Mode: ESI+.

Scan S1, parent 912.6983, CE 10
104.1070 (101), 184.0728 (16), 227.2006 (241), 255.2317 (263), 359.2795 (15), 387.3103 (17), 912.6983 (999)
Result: Ion formula C48H98NO14+; adduct and structure open. Likely class: Glycerolipids. (p = 0.95).
Peak assignments: 227.2006 C14H27O2+ | 255.2317 C16H31O2+ | 359.2795 C20H39O5+ | 387.3103 C22H43O5+ | 912.6983 precursor

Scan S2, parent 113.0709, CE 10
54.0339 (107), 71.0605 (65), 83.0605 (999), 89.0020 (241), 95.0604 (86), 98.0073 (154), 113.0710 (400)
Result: C5H9N2O+; most likely C5H8N2O as [M+H]+. No structure assigned. (p = 0.93).
Peak assignments: 54.0339 C3H4N+ (C2H5NO lost) | 71.0605 C3H7N2+ (C2H2O lost) | 83.0605 C4H7N2+ (CH2O lost) | 95.0604 C5H7N2+ (H2O lost) | 113.0710 precursor

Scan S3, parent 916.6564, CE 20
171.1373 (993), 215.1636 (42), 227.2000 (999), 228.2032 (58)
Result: C46H94NO16+; most likely C46H90O16 as [M+NH4]+. No structure assigned. (p = 0.96).
Peak assignments: 171.1373 C10H19O2+ | 215.1636 C12H23O3+ | 227.2000 C14H27O2+
Candidates for C46H90O16 [M+NH4]+, with the chance of each: 22% CCCCCCCCCCCC(=O)OCCOCCOCCOCCOCCOCCOCCOCCOCCOCCOCCOCCOCCOC(=O)CCCCCCC (in silico) | 78% something else

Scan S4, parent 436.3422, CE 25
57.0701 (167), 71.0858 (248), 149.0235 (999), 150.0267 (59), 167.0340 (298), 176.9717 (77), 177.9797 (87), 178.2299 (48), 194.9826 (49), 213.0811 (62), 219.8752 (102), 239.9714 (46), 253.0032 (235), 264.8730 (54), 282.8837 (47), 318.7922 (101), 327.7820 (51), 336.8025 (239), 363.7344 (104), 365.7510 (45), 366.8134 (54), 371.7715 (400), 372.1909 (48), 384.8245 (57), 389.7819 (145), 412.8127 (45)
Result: Ion formula C26H46NO4+; adduct and structure open. (p = 0.91).
Peak assignments: 57.0701 C4H9+ | 71.0858 C5H11+ | 149.0235 C8H5O3+ | 167.0340 C8H7O4+
Candidates for C26H42O4 [M+NH4]+, with the chance of each: 24% Diisononyl phthalate, CC(C)CCCCCCOC(=O)c1ccccc1C(=O)OCCCCCCC(C)C | 4% Dinonyl phthalate, CCCCCCCCCOC(=O)c1ccccc1C(=O)OCCCCCCCCC | 72% something else

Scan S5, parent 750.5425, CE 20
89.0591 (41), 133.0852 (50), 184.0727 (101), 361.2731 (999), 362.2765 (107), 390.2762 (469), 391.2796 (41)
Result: Ion formula C43H77NO7P+; adduct and structure open. (p = 0.99).
Peak assignments: 184.0727 C5H15NO4P+ | 361.2731 C23H37O3+ | 390.2762 C20H41NO4P+

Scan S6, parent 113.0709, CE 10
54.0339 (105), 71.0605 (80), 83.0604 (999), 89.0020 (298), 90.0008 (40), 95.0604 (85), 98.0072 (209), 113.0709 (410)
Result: C5H9N2O+; most likely C5H8N2O as [M+H]+. No structure assigned. (p = 0.93).
Peak assignments: 54.0339 C3H4N+ (C2H5NO lost) | 71.0605 C3H7N2+ (C2H2O lost) | 83.0604 C4H7N2+ (CH2O lost) | 95.0604 C5H7N2+ (H2O lost) | 113.0709 precursor

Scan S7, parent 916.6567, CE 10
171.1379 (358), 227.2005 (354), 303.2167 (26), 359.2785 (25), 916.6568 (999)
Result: C46H94NO16+; most likely C46H90O16 as [M+NH4]+. No structure assigned. (p = 0.96).
Peak assignments: 171.1379 C10H19O2+ | 227.2005 C14H27O2+ | 303.2167 C16H31O5+ | 359.2785 C20H39O5+ | 916.6568 precursor
Candidates for C46H90O16 [M+NH4]+, with the chance of each: 22% CCCCCCCCCCCC(=O)OCCOCCOCCOCCOCCOCCOCCOCCOCCOCCOCCOCCOCCOC(=O)CCCCCCC (in silico) | 78% something else

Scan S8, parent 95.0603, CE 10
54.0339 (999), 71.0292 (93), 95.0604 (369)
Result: Ion formula C5H7N2+; adduct and structure open. (p = 1.00).
Peak assignments: 54.0339 C3H4N+ (C2H3N lost) | 95.0604 precursor

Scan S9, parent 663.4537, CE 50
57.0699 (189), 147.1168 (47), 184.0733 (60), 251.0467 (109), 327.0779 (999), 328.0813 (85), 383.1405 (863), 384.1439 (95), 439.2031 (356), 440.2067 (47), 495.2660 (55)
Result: C42H64O4P+; most likely C42H63O4P as [M+H]+. No structure assigned. (p = 0.97).
Peak assignments: 57.0699 C4H9+ | 147.1168 C11H15+ | 251.0467 C12H12O4P+ | 327.0779 C18H16O4P+ | 383.1405 C22H24O4P+ | 439.2031 C26H32O4P+ | 495.2660 C30H40O4P+ (C12H24 lost)
Candidates for C42H63O4P [M+H]+, with the chance of each: 47% Tris(2,4-di-tert-butylphenyl)phosphate, CC(C)(C)c1ccc(OP(=O)(Oc2ccc(C(C)(C)C)cc2C(C)(C)C)Oc2ccc(C(C)(C)C)cc2C(C)(C)C)c(C(C)(C)C)c1 | 5% tris[2-(2,4,4-trimethylpentan-2-yl)phenyl] phosphate, CC(C)(C)CC(C)(C)c1ccccc1OP(=O)(Oc1ccccc1C(C)(C)CC(C)(C)C)Oc1ccccc1C(C)(C)CC(C)(C)C | 48% something else

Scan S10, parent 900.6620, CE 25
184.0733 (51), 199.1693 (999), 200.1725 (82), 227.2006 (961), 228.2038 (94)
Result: C46H94NO15+; most likely C46H90O15 as [M+NH4]+. No structure assigned. Likely class: Glycerolipids. (p = 0.93).
Peak assignments: 199.1693 C12H23O2+ | 227.2006 C14H27O2+
Candidates for C46H90O15 [M+NH4]+, with the chance of each: 48% CCCCCCCCCCCC(=O)OCCOCCOCCOCCOCCOCCOCCOCCOCCOCCOCCOCCOC(=O)CCCCCCCCC | 8% CCCCCCCCCCCCCC(=O)OCCOCCOCCOCCOCCOCCOCCOCCOCCOCCOCCOCCOC(=O)CCCCCCC (in silico) | 44% something else

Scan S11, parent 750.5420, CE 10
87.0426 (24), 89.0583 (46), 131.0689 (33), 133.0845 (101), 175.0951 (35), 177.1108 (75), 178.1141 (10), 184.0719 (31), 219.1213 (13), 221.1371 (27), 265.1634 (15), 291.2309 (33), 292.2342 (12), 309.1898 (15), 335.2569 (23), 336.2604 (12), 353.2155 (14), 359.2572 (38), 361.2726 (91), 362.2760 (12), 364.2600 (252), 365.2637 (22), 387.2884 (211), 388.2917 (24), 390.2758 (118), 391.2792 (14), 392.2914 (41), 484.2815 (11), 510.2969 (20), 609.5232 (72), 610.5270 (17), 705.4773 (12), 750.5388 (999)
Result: Ion formula C43H77NO7P+; adduct and structure open. Likely class: Glycerophospholipids. (p = 0.97).
Peak assignments: 291.2309 C19H31O2+ | 359.2572 C23H35O3+ | 364.2600 C18H39NO4P+ | 387.2884 C25H39O3+ | 390.2758 C20H41NO4P+ | 392.2914 C20H43NO4P+ | 484.2815 C25H43NO6P+ | 510.2969 C27H45NO6P+ | 609.5232 C41H69O3+ (C2H8NO4P lost) | 750.5388 precursor

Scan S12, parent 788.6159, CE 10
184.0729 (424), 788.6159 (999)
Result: C44H87NO8P+; most likely C44H86NO8P as [M+H]+. No structure assigned. (p = 0.99).
Peak assignments: 184.0729 C5H15NO4P+ | 788.6159 precursor

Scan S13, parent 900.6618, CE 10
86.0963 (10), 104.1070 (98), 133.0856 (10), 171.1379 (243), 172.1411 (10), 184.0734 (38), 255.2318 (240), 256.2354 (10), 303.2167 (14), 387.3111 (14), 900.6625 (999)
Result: Ion formula C46H94NO15+; adduct and structure open. (p = 0.92).
Peak assignments: 133.0856 C6H13O3+ | 171.1379 C10H19O2+ | 184.0734 C9H12O4+• | 255.2318 C16H31O2+ | 303.2167 C16H31O5+ | 387.3111 C22H43O5+ | 900.6625 precursor

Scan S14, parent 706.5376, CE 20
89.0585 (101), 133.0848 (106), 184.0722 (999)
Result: Ion formula C38H77NO8P+; adduct and structure open. Likely class: Glycerophospholipids. (p = 0.92).
Peak assignments: 184.0722 C9H12O4+•

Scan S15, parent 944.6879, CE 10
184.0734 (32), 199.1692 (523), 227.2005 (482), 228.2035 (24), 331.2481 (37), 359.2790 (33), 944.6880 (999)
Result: C48H98NO16+; most likely C48H94O16 as [M+NH4]+. No structure assigned. (p = 0.91).
Peak assignments: 199.1692 C12H23O2+ | 227.2005 C14H27O2+ | 331.2481 C18H35O5+ | 359.2790 C20H39O5+ | 944.6880 precursor
Candidates for C48H94O16 [M+NH4]+, with the chance of each: 22% CCCCCCCCCCCC(=O)OCCOCCOCCOCCOCCOCCOCCOCCOCCOCCOCCOCCOCCOC(=O)CCCCCCCCC (in silico) | 78% something else

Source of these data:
Source given for the study: Homo sapiens
Study: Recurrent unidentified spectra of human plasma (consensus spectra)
